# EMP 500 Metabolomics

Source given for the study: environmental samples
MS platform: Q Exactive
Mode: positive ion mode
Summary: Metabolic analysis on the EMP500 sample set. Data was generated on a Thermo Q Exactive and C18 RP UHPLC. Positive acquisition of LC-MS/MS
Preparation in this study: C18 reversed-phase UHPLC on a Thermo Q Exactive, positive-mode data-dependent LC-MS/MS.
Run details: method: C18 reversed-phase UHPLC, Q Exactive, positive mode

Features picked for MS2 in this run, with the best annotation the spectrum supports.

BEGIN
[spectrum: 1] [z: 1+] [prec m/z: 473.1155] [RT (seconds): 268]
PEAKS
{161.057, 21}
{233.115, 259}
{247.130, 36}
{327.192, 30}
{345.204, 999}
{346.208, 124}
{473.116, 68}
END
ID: Unknown.

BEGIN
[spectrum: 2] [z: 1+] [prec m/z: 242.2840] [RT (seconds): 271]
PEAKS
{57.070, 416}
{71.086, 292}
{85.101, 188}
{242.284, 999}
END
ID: Composition C16H36N+; not identified further. (p = 1.00).
Peak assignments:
  m/z 57.070 C4H9+
  m/z 71.086 C5H11+
  m/z 85.101 C6H13+
  m/z 242.284 C16H36N+ precursor

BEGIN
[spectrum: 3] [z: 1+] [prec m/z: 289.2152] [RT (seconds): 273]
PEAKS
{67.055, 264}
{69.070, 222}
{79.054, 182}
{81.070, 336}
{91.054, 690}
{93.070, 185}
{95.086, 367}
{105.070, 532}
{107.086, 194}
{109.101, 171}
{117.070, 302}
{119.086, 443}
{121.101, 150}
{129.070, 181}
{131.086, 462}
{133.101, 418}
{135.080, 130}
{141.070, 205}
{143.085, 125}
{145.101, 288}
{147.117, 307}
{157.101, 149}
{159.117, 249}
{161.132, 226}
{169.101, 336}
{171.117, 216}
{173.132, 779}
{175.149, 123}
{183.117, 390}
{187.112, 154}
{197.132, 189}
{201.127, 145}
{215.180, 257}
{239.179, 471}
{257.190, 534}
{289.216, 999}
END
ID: Composition C19H29O2+; not identified further. (p = 1.00).
Peak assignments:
  m/z 67.055 C5H7+
  m/z 69.070 C5H9+
  m/z 79.054 C6H7+
  m/z 81.070 C6H9+
  m/z 91.054 C7H7+
  m/z 93.070 C7H9+
  m/z 95.086 C7H11+
  m/z 105.070 C8H9+
  m/z 107.086 C8H11+
  m/z 109.101 C8H13+
  m/z 117.070 C9H9+
  m/z 119.086 C9H11+
  m/z 121.101 C9H13+
  m/z 129.070 C10H9+
  m/z 131.086 C10H11+
  m/z 133.101 C10H13+
  m/z 135.080 C9H11O+
  m/z 141.070 C11H9+
  m/z 143.085 C11H11+
  m/z 145.101 C11H13+
  m/z 147.117 C11H15+
  m/z 157.101 C12H13+
  m/z 159.117 C12H15+
  m/z 161.132 C12H17+
  m/z 171.117 C13H15+
  m/z 173.132 C13H17+
  m/z 175.149 C13H19+
  m/z 187.112 C13H15O+
  m/z 201.127 C14H17O+ loss of C5H12O
  m/z 215.180 C16H23+ loss of C3H6O2
  m/z 239.179 C18H23+ loss of CH6O2
  m/z 257.190 C18H25O+ loss of CH4O
  m/z 289.216 C19H29O2+ precursor

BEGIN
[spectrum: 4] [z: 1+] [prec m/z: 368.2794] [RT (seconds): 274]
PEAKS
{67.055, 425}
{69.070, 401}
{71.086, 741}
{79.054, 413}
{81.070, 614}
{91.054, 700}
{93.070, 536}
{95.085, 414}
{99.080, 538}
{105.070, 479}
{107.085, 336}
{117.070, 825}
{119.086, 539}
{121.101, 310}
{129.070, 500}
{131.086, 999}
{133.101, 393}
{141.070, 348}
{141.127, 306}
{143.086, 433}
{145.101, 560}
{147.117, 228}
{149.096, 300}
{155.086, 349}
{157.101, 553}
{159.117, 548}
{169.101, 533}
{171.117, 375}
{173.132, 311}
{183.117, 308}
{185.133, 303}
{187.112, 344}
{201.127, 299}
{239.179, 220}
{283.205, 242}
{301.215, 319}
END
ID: Composition C21H38NO4+; not identified further. (p = 1.00).
Peak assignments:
  m/z 67.055 C5H7+
  m/z 69.070 C5H9+
  m/z 71.086 C5H11+
  m/z 79.054 C6H7+
  m/z 81.070 C6H9+
  m/z 91.054 C7H7+
  m/z 93.070 C7H9+
  m/z 95.085 C7H11+
  m/z 99.080 C6H11O+
  m/z 105.070 C8H9+
  m/z 107.085 C8H11+
  m/z 117.070 C9H9+
  m/z 119.086 C9H11+
  m/z 121.101 C9H13+
  m/z 129.070 C10H9+
  m/z 131.086 C10H11+
  m/z 133.101 C10H13+
  m/z 141.070 C11H9+
  m/z 141.127 C9H17O+
  m/z 143.086 C11H11+
  m/z 145.101 C11H13+
  m/z 147.117 C11H15+
  m/z 149.096 C10H13O+
  m/z 155.086 C12H11+
  m/z 157.101 C12H13+
  m/z 159.117 C12H15+
  m/z 169.101 C13H13+
  m/z 171.117 C13H15+
  m/z 173.132 C13H17+
  m/z 183.117 C14H15+
  m/z 185.133 C14H17+
  m/z 187.112 C13H15O+
  m/z 201.127 C14H17O+
  m/z 239.179 C18H23+
  m/z 283.205 C20H27O+ loss of CH11NO3
  m/z 301.215 C20H29O2+ loss of CH9NO2

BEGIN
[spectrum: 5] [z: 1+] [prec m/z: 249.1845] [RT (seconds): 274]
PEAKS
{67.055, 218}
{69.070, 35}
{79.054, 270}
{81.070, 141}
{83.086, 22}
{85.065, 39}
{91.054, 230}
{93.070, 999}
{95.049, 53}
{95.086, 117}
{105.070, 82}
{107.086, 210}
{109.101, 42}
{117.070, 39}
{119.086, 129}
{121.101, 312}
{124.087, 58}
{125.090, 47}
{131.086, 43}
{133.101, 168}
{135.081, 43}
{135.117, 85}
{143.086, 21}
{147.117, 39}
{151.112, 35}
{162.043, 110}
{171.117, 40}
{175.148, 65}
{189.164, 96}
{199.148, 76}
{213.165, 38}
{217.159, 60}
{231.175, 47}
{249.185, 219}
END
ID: Composition C16H25O2+; not identified further. (p = 1.00).
Peak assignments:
  m/z 67.055 C5H7+
  m/z 79.054 C6H7+
  m/z 81.070 C6H9+
  m/z 91.054 C7H7+
  m/z 93.070 C7H9+
  m/z 95.049 C6H7O+
  m/z 95.086 C7H11+
  m/z 105.070 C8H9+
  m/z 107.086 C8H11+
  m/z 109.101 C8H13+
  m/z 119.086 C9H11+
  m/z 121.101 C9H13+
  m/z 131.086 C10H11+
  m/z 133.101 C10H13+
  m/z 135.081 C9H11O+
  m/z 135.117 C10H15+
  m/z 171.117 C13H15+ loss of C3H10O2
  m/z 175.148 C13H19+ loss of C3H6O2
  m/z 189.164 C14H21+ loss of C2H4O2
  m/z 199.148 C15H19+ loss of CH6O2
  m/z 217.159 C15H21O+ loss of CH4O
  m/z 231.175 C16H23O+ loss of H2O
  m/z 249.185 C16H25O2+ precursor

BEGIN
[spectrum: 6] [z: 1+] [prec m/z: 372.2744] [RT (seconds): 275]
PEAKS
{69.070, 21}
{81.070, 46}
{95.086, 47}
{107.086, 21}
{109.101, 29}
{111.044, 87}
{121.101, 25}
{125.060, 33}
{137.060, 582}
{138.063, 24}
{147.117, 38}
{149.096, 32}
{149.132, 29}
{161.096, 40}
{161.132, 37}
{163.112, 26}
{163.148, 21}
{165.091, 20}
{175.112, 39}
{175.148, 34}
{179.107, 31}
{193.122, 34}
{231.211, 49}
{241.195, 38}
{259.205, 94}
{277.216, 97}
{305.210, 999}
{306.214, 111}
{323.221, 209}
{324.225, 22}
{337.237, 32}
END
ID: Ion C20H38NO5+, likely [M+NH4]+ of C20H34O5; structure open. (p = 0.99).
Structure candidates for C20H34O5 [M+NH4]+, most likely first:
  COC(=O)CCCCCCCCCCCCC1(O)OC(=O)C(C)=C1C (0.08)
  COC1(CCCCCCCCCCCCC(=O)O)OC(=O)C(C)=C1C (in silico) (0.07)
  other (0.85)
Peak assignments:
  m/z 81.070 C6H9+
  m/z 95.086 C7H11+
  m/z 111.044 C6H7O2+
  m/z 137.060 C8H9O2+
  m/z 231.211 C17H27+
  m/z 259.205 C18H27O+
  m/z 277.216 C18H29O2+ loss of C2H9NO3
  m/z 305.210 C19H29O3+ loss of CH9NO2
  m/z 323.221 C19H31O4+ loss of CH7NO

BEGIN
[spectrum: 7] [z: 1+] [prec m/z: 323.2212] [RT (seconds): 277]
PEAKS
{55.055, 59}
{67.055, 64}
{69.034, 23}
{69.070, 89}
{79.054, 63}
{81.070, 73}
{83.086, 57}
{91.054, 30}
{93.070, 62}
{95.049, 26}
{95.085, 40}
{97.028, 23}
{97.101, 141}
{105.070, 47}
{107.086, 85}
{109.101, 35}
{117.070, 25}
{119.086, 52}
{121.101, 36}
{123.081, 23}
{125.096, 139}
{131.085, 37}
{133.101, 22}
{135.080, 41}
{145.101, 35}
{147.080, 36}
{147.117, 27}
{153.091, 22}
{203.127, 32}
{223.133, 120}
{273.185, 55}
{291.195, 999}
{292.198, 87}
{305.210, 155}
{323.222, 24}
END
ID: Composition C19H31O4+; not identified further. (p = 1.00).
Peak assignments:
  m/z 55.055 C4H7+
  m/z 67.055 C5H7+
  m/z 69.070 C5H9+
  m/z 79.054 C6H7+
  m/z 81.070 C6H9+
  m/z 83.086 C6H11+
  m/z 93.070 C7H9+
  m/z 95.085 C7H11+
  m/z 97.101 C7H13+
  m/z 105.070 C8H9+
  m/z 107.086 C8H11+
  m/z 119.086 C9H11+
  m/z 125.096 C8H13O+
  m/z 135.080 C9H11O+
  m/z 223.133 C13H19O3+
  m/z 273.185 C18H25O2+ loss of CH6O2
  m/z 291.195 C18H27O3+ loss of CH4O
  m/z 305.210 C19H29O3+ loss of H2O
  m/z 323.222 C19H31O4+ precursor

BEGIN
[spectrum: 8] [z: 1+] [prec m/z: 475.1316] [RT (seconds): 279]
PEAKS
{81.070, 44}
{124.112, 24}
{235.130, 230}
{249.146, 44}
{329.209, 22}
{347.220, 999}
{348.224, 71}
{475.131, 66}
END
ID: Unknown.

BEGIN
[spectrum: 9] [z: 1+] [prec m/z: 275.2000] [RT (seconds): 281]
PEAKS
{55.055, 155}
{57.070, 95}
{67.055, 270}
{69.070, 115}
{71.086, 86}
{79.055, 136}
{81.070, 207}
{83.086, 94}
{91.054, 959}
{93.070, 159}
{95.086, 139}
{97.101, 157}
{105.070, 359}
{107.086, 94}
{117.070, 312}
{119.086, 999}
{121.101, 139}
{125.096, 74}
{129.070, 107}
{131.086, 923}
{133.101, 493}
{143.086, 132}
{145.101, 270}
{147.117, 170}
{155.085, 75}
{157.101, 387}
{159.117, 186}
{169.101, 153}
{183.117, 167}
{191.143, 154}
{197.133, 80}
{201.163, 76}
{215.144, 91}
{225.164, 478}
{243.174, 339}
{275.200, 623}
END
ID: Composition C18H27O2+; not identified further. (p = 1.00).
Peak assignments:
  m/z 55.055 C4H7+
  m/z 57.070 C4H9+
  m/z 67.055 C5H7+
  m/z 69.070 C5H9+
  m/z 71.086 C5H11+
  m/z 79.055 C6H7+
  m/z 81.070 C6H9+
  m/z 83.086 C6H11+
  m/z 91.054 C7H7+
  m/z 93.070 C7H9+
  m/z 95.086 C7H11+
  m/z 97.101 C7H13+
  m/z 105.070 C8H9+
  m/z 107.086 C8H11+
  m/z 117.070 C9H9+
  m/z 119.086 C9H11+
  m/z 121.101 C9H13+
  m/z 125.096 C8H13O+
  m/z 129.070 C10H9+
  m/z 131.086 C10H11+
  m/z 133.101 C10H13+
  m/z 143.086 C11H11+
  m/z 145.101 C11H13+
  m/z 147.117 C11H15+
  m/z 157.101 C12H13+
  m/z 159.117 C12H15+
  m/z 191.143 C13H19O+ loss of C5H8O
  m/z 197.133 C15H17+ loss of C3H10O2
  m/z 201.163 C15H21+ loss of C3H6O2
  m/z 215.144 C15H19O+ loss of C3H8O
  m/z 225.164 C17H21+ loss of CH6O2
  m/z 243.174 C17H23O+ loss of CH4O
  m/z 275.200 C18H27O2+ precursor

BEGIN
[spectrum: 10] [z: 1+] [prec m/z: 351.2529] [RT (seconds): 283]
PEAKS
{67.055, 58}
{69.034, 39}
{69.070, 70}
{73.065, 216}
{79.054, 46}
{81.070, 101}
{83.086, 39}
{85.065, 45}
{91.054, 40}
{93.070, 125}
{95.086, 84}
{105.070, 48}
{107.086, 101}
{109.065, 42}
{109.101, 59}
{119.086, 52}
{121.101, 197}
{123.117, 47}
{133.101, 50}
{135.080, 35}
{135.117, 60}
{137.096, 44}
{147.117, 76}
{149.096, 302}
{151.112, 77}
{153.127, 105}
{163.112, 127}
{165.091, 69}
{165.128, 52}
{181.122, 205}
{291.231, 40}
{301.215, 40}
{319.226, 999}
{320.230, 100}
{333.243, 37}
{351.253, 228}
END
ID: Composition C21H35O4+; not identified further. (p = 1.00).
Peak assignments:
  m/z 67.055 C5H7+
  m/z 69.070 C5H9+
  m/z 73.065 C4H9O+
  m/z 79.054 C6H7+
  m/z 81.070 C6H9+
  m/z 85.065 C5H9O+
  m/z 93.070 C7H9+
  m/z 95.086 C7H11+
  m/z 105.070 C8H9+
  m/z 107.086 C8H11+
  m/z 109.065 C7H9O+
  m/z 109.101 C8H13+
  m/z 119.086 C9H11+
  m/z 121.101 C9H13+
  m/z 123.117 C9H15+
  m/z 133.101 C10H13+
  m/z 135.117 C10H15+
  m/z 137.096 C9H13O+
  m/z 147.117 C11H15+
  m/z 149.096 C10H13O+
  m/z 151.112 C10H15O+
  m/z 153.127 C10H17O+
  m/z 163.112 C11H15O+
  m/z 165.091 C10H13O2+
  m/z 165.128 C11H17O+
  m/z 181.122 C11H17O2+
  m/z 319.226 C20H31O3+ loss of CH4O
  m/z 351.253 C21H35O4+ precursor

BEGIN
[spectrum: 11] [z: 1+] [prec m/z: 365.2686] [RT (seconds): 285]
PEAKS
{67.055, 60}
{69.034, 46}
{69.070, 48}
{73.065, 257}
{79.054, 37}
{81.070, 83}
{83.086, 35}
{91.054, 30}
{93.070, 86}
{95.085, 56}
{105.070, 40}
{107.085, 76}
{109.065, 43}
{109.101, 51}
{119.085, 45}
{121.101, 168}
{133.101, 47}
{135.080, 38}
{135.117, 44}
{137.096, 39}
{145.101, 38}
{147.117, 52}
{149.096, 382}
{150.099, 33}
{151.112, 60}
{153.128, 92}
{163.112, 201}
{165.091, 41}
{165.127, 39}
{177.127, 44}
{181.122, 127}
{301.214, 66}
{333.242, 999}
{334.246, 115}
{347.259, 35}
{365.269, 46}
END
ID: Ion formula probably C22H37O4+. (p = 0.77).
Peak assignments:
  m/z 67.055 C5H7+
  m/z 69.034 C4H5O+
  m/z 69.070 C5H9+
  m/z 73.065 C4H9O+
  m/z 81.070 C6H9+
  m/z 93.070 C7H9+
  m/z 95.085 C7H11+
  m/z 107.085 C8H11+
  m/z 109.065 C7H9O+
  m/z 109.101 C8H13+
  m/z 119.085 C9H11+
  m/z 121.101 C9H13+
  m/z 133.101 C10H13+
  m/z 135.117 C10H15+
  m/z 147.117 C11H15+
  m/z 149.096 C10H13O+
  m/z 151.112 C10H15O+
  m/z 153.128 C10H17O+
  m/z 163.112 C11H15O+
  m/z 165.091 C10H13O2+
  m/z 177.127 C12H17O+
  m/z 181.122 C11H17O2+
  m/z 333.242 C21H33O3+ loss of CH4O
  m/z 365.269 C22H37O4+ precursor

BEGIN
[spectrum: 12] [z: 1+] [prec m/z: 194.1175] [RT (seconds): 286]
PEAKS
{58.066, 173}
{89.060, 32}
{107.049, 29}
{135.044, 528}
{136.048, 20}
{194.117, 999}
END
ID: Ion C11H16NO2+, likely [M]+ of C11H16NO2; structure open. (p = 0.88).
Structure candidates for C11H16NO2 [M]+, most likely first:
  (4-carboxyphenyl)methyl-trimethylazanium, C[N+](C)(C)Cc1ccc(C(=O)O)cc1 (0.57)
  (3-carboxyphenyl)methyl-trimethylazanium, C[N+](C)(C)Cc1cccc(C(=O)O)c1 (0.06)
  other (0.37)
Peak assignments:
  m/z 58.066 C3H8N+
  m/z 107.049 C7H7O+ loss of C4H9NO
  m/z 135.044 C8H7O2+ loss of C3H9N
  m/z 194.117 C11H16NO2+ precursor

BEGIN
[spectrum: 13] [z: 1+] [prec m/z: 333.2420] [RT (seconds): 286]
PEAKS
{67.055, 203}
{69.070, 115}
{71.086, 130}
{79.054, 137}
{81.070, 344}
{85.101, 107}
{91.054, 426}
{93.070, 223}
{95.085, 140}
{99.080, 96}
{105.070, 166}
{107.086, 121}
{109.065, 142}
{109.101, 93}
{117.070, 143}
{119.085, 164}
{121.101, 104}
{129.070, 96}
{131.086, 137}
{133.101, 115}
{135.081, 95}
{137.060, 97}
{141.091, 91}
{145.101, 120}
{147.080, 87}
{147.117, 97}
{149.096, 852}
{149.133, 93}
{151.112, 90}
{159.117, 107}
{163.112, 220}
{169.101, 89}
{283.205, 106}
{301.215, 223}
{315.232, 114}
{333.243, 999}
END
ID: Composition C21H33O3+; not identified further. (p = 1.00).
Peak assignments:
  m/z 67.055 C5H7+
  m/z 69.070 C5H9+
  m/z 71.086 C5H11+
  m/z 79.054 C6H7+
  m/z 81.070 C6H9+
  m/z 85.101 C6H13+
  m/z 91.054 C7H7+
  m/z 93.070 C7H9+
  m/z 95.085 C7H11+
  m/z 99.080 C6H11O+
  m/z 105.070 C8H9+
  m/z 107.086 C8H11+
  m/z 109.065 C7H9O+
  m/z 109.101 C8H13+
  m/z 117.070 C9H9+
  m/z 119.085 C9H11+
  m/z 121.101 C9H13+
  m/z 129.070 C10H9+
  m/z 131.086 C10H11+
  m/z 133.101 C10H13+
  m/z 135.081 C9H11O+
  m/z 137.060 C8H9O2+
  m/z 141.091 C8H13O2+
  m/z 145.101 C11H13+
  m/z 147.080 C10H11O+
  m/z 147.117 C11H15+
  m/z 149.096 C10H13O+
  m/z 149.133 C11H17+
  m/z 151.112 C10H15O+
  m/z 159.117 C12H15+
  m/z 163.112 C11H15O+
  m/z 169.101 C13H13+
  m/z 283.205 C20H27O+ loss of CH6O2
  m/z 301.215 C20H29O2+ loss of CH4O
  m/z 315.232 C21H31O2+ loss of H2O
  m/z 333.243 C21H33O3+ precursor

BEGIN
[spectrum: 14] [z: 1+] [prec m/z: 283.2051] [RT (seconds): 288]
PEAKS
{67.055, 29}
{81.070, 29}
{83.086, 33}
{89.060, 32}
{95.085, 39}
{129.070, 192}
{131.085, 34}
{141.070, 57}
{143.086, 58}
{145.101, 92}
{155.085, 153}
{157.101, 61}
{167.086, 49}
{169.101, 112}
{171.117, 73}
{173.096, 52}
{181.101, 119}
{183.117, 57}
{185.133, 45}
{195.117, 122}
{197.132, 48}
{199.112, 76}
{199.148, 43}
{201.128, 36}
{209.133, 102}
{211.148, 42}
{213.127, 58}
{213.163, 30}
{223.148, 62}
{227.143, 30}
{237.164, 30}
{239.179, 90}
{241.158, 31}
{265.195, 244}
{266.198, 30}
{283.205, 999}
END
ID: Composition C20H27O+; not identified further. (p = 0.99).
Peak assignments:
  m/z 67.055 C5H7+
  m/z 81.070 C6H9+
  m/z 83.086 C6H11+
  m/z 95.085 C7H11+
  m/z 129.070 C10H9+
  m/z 131.085 C10H11+
  m/z 141.070 C11H9+
  m/z 143.086 C11H11+
  m/z 145.101 C11H13+
  m/z 155.085 C12H11+
  m/z 157.101 C12H13+
  m/z 167.086 C13H11+
  m/z 169.101 C13H13+
  m/z 171.117 C13H15+
  m/z 173.096 C12H13O+
  m/z 181.101 C14H13+
  m/z 183.117 C14H15+
  m/z 185.133 C14H17+ loss of C6H10O
  m/z 195.117 C15H15+ loss of C5H12O
  m/z 197.132 C15H17+ loss of C5H10O
  m/z 199.112 C14H15O+ loss of C6H12
  m/z 199.148 C15H19+ loss of C5H8O
  m/z 201.128 C14H17O+ loss of C6H10
  m/z 209.133 C16H17+ loss of C4H10O
  m/z 211.148 C16H19+ loss of C4H8O
  m/z 213.127 C15H17O+ loss of C5H10
  m/z 213.163 C16H21+ loss of C4H6O
  m/z 223.148 C17H19+ loss of C3H8O
  m/z 227.143 C16H19O+ loss of C4H8
  m/z 237.164 C18H21+ loss of C2H6O
  m/z 239.179 C18H23+ loss of C2H4O
  m/z 241.158 C17H21O+ loss of C3H6
  m/z 265.195 C20H25+ loss of H2O
  m/z 283.205 C20H27O+ precursor

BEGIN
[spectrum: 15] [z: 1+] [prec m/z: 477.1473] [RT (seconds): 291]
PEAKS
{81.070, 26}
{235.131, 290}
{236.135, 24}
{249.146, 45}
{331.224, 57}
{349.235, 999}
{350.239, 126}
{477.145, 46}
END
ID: Not annotated.

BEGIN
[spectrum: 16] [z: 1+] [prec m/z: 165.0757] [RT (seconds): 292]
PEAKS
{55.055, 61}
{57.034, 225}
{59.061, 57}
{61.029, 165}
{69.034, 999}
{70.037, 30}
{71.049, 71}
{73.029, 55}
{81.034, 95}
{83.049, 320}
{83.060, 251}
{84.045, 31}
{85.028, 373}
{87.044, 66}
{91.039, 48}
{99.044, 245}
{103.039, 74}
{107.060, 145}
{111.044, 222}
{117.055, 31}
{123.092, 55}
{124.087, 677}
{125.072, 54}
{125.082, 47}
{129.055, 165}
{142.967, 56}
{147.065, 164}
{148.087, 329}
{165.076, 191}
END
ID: Ion C6H13O5+, likely [M+H]+ of C6H12O5; structure open. Class: Organooxygen compounds. (p = 0.91).
Structure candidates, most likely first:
  1,5-anhydro-glucitol, OCC1OCC(O)C(O)C1O as [M+H]+ (0.06)
  2-[(1R)-1,2-dihydroxyethyl]oxolane-3,4-diol, OCC(O)C1OCC(O)C1O as [M+H]+ (0.05)
  Mannitol, OCC(O)C(O)C(O)C(O)CO as [M+H-H2O]+ (0.04)
  Arabino-2-deoxyhexose, OCC1OC(O)CC(O)C1O as [M+H]+ (0.04)
  other (0.81)
Peak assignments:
  m/z 55.055 C4H7+
  m/z 57.034 C3H5O+
  m/z 61.029 C2H5O2+
  m/z 69.034 C4H5O+ loss of C2H8O4
  m/z 71.049 C4H7O+ loss of C2H6O4
  m/z 73.029 C3H5O2+ loss of C3H8O3
  m/z 81.034 C5H5O+ loss of CH8O4
  m/z 83.049 C5H7O+ loss of CH6O4
  m/z 85.028 C4H5O2+ loss of C2H8O3
  m/z 87.044 C4H7O2+ loss of C2H6O3
  m/z 91.039 C3H7O3+ loss of C3H6O2
  m/z 99.044 C5H7O2+ loss of CH6O3
  m/z 103.039 C4H7O3+ loss of C2H6O2
  m/z 111.044 C6H7O2+ loss of 3 H2O
  m/z 129.055 C6H9O3+ loss of 2 H2O
  m/z 147.065 C6H11O4+ loss of H2O
  m/z 165.076 C6H13O5+ precursor

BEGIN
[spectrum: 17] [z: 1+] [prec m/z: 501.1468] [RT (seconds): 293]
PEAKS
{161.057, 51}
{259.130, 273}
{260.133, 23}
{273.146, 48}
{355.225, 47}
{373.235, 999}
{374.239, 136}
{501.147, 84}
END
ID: No annotation.

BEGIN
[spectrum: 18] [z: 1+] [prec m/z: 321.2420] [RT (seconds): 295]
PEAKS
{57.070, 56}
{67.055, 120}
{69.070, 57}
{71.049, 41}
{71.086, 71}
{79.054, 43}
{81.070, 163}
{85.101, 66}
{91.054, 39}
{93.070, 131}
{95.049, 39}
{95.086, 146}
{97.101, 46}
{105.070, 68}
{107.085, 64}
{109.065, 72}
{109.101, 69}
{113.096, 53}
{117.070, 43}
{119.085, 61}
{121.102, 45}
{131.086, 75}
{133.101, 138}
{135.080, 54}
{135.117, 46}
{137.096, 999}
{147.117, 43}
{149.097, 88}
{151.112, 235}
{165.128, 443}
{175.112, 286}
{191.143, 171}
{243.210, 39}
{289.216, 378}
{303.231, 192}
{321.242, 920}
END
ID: Composition C20H33O3+; not identified further. (p = 1.00).
Peak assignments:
  m/z 57.070 C4H9+
  m/z 67.055 C5H7+
  m/z 69.070 C5H9+
  m/z 71.049 C4H7O+
  m/z 71.086 C5H11+
  m/z 79.054 C6H7+
  m/z 81.070 C6H9+
  m/z 85.101 C6H13+
  m/z 93.070 C7H9+
  m/z 95.086 C7H11+
  m/z 97.101 C7H13+
  m/z 105.070 C8H9+
  m/z 107.085 C8H11+
  m/z 109.065 C7H9O+
  m/z 109.101 C8H13+
  m/z 113.096 C7H13O+
  m/z 117.070 C9H9+
  m/z 119.085 C9H11+
  m/z 121.102 C9H13+
  m/z 131.086 C10H11+
  m/z 133.101 C10H13+
  m/z 135.080 C9H11O+
  m/z 135.117 C10H15+
  m/z 137.096 C9H13O+
  m/z 147.117 C11H15+
  m/z 151.112 C10H15O+
  m/z 165.128 C11H17O+
  m/z 175.112 C12H15O+
  m/z 191.143 C13H19O+
  m/z 289.216 C19H29O2+ loss of CH4O
  m/z 303.231 C20H31O2+ loss of H2O
  m/z 321.242 C20H33O3+ precursor
